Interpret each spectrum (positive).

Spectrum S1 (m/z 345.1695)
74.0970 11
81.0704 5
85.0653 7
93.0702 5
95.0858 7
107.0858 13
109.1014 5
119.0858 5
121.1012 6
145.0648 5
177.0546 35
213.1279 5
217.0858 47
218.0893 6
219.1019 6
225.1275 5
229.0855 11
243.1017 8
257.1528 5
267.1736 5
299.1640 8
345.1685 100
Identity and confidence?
Composition C20H25O5+; not identified further. Likely class: Prenol lipids. Eluted at 7.9 min.
Peak formulas, by exact mass: 345.1685 C20H25O5+ precursor; 299.1640 C19H23O3+; 243.1017 C15H15O3+; 229.0855 C14H13O3+; 225.1275 C16H17O+; 219.1019 C13H15O3+; 217.0858 C13H13O3+; 213.1279 C15H17O+; 177.0546 C10H9O3+; 145.0648 C10H9O+; 119.0858 C9H11+; 109.1014 C8H13+; 107.0858 C8H11+; 95.0858 C7H11+; 93.0702 C7H9+; 85.0653 C5H9O+; 81.0704 C6H9+

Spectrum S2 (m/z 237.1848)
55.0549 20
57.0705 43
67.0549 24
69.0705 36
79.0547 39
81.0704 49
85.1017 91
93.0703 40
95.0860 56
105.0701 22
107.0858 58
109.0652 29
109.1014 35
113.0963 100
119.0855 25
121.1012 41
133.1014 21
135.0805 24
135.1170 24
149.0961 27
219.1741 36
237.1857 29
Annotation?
Composition C15H25O2+; not identified further. Eluted at 7.9 min.
Peak formulas, by exact mass: 237.1857 C15H25O2+ precursor; 219.1741 C15H23O+; 149.0961 C10H13O+; 135.1170 C10H15+; 135.0805 C9H11O+; 119.0855 C9H11+; 113.0963 C7H13O+; 109.1014 C8H13+; 109.0652 C7H9O+; 107.0858 C8H11+; 105.0701 C8H9+; 95.0860 C7H11+; 93.0703 C7H9+; 85.1017 C6H13+; 81.0704 C6H9+; 79.0547 C6H7+; 69.0705 C5H9+; 67.0549 C5H7+; 57.0705 C4H9+; 55.0549 C4H7+

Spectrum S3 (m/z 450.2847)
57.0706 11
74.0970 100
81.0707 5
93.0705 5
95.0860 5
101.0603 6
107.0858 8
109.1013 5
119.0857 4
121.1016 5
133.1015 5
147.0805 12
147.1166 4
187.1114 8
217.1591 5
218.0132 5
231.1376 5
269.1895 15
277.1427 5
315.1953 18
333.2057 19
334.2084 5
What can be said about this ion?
Composition C25H40NO6+; not identified further. Eluted at 8.0 min.
Peak formulas, by exact mass: 333.2057 C20H29O4+; 315.1953 C20H27O3+; 269.1895 C19H25O+; 231.1376 C15H19O2+; 217.1591 C15H21O+; 187.1114 C13H15O+; 147.0805 C10H11O+; 119.0857 C9H11+; 109.1013 C8H13+; 107.0858 C8H11+; 101.0603 C5H9O2+; 95.0860 C7H11+; 93.0705 C7H9+; 81.0707 C6H9+; 57.0706 C4H9+

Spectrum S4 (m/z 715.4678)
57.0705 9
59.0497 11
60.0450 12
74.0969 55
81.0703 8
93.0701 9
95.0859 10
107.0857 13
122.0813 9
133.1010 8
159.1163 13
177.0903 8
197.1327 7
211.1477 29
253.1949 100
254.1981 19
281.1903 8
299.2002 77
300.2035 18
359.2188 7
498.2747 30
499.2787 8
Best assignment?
Composition C44H63N2O6+; not identified further. Eluted at 8.0 min.
Ranked candidates for C22H31NO3 [2M+H]+: CC(=O)NC1CC2C(C)(C(=O)O)CCCC2(C)c2ccc(C(C)C)cc21 (in silico): 0.21; none of these: 0.79
Peak formulas, by exact mass: 498.2747 C28H38N2O6+•; 359.2188 C17H31N2O6+; 299.2002 C20H27O2+; 281.1903 C20H25O+; 253.1949 C19H25+; 211.1477 C16H19+; 197.1327 C15H17+; 177.0903 C11H13O2+; 122.0813 C4H12NO3+; 107.0857 C8H11+; 95.0859 C7H11+; 93.0701 C7H9+; 81.0703 C6H9+; 74.0969 C4H12N+; 60.0450 C2H6NO+; 59.0497 C3H7O+; 57.0705 C4H9+

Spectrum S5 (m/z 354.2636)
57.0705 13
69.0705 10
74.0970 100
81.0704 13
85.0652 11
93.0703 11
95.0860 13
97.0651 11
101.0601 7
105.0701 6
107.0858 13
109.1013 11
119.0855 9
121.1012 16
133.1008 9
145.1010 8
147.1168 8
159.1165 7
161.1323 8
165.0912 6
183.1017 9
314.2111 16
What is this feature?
Composition C20H36NO4+; not identified further. Eluted at 8.0 min.
Peak formulas, by exact mass: 183.1017 C10H15O3+; 165.0912 C10H13O2+; 161.1323 C12H17+; 119.0855 C9H11+; 109.1013 C8H13+; 107.0858 C8H11+; 105.0701 C8H9+; 101.0601 C5H9O2+; 97.0651 C6H9O+; 95.0860 C7H11+; 93.0703 C7H9+; 85.0652 C5H9O+; 81.0704 C6H9+; 69.0705 C5H9+; 57.0705 C4H9+

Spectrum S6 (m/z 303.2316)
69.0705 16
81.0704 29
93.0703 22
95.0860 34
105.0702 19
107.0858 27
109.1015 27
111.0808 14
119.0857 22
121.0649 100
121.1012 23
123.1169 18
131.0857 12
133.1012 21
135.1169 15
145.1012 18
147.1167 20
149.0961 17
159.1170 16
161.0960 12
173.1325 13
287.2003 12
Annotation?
Composition C20H31O2+; not identified further. Eluted at 8.1 min.
Peak formulas, by exact mass: 287.2003 C19H27O2+; 173.1325 C13H17+; 161.0960 C11H13O+; 149.0961 C10H13O+; 135.1169 C10H15+; 123.1169 C9H15+; 121.0649 C8H9O+; 119.0857 C9H11+; 111.0808 C7H11O+; 109.1015 C8H13+; 107.0858 C8H11+; 105.0702 C8H9+; 95.0860 C7H11+; 93.0703 C7H9+; 81.0704 C6H9+; 69.0705 C5H9+

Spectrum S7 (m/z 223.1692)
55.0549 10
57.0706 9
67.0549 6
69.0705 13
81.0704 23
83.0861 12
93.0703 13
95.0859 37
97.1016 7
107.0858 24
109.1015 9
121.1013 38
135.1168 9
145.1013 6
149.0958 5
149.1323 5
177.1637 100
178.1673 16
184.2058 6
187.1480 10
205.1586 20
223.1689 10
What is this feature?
Composition C14H23O2+; not identified further. Eluted at 8.1 min.
Peak formulas, by exact mass: 223.1689 C14H23O2+ precursor; 205.1586 C14H21O+; 187.1480 C14H19+; 177.1637 C13H21+; 149.1323 C11H17+; 149.0958 C10H13O+; 135.1168 C10H15+; 109.1015 C8H13+; 107.0858 C8H11+; 97.1016 C7H13+; 95.0859 C7H11+; 93.0703 C7H9+; 83.0861 C6H11+; 81.0704 C6H9+; 69.0705 C5H9+; 67.0549 C5H7+; 57.0706 C4H9+; 55.0549 C4H7+

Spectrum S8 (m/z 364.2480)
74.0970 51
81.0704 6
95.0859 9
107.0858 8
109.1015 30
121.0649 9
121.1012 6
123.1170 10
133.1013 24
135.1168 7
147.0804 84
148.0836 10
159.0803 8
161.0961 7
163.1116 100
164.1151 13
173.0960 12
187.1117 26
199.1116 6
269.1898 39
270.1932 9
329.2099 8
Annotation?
Composition C21H34NO4+; not identified further. Eluted at 8.1 min.
Peak formulas, by exact mass: 269.1898 C19H25O+; 199.1116 C14H15O+; 187.1117 C13H15O+; 173.0960 C12H13O+; 163.1116 C11H15O+; 161.0961 C11H13O+; 159.0803 C11H11O+; 147.0804 C10H11O+; 135.1168 C10H15+; 123.1170 C9H15+; 121.0649 C8H9O+; 109.1015 C8H13+; 107.0858 C8H11+; 95.0859 C7H11+; 81.0704 C6H9+

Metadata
Source given for the study: environmental samples
Mass spectrometer: Q Exactive HF
Preparation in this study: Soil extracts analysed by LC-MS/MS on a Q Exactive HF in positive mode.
Setting: forest
Material: forest soil
Method: positive mode LC-MS/MS, Q Exactive HF
Data set: Tuebingen Forest Soil Meta-Metabolome
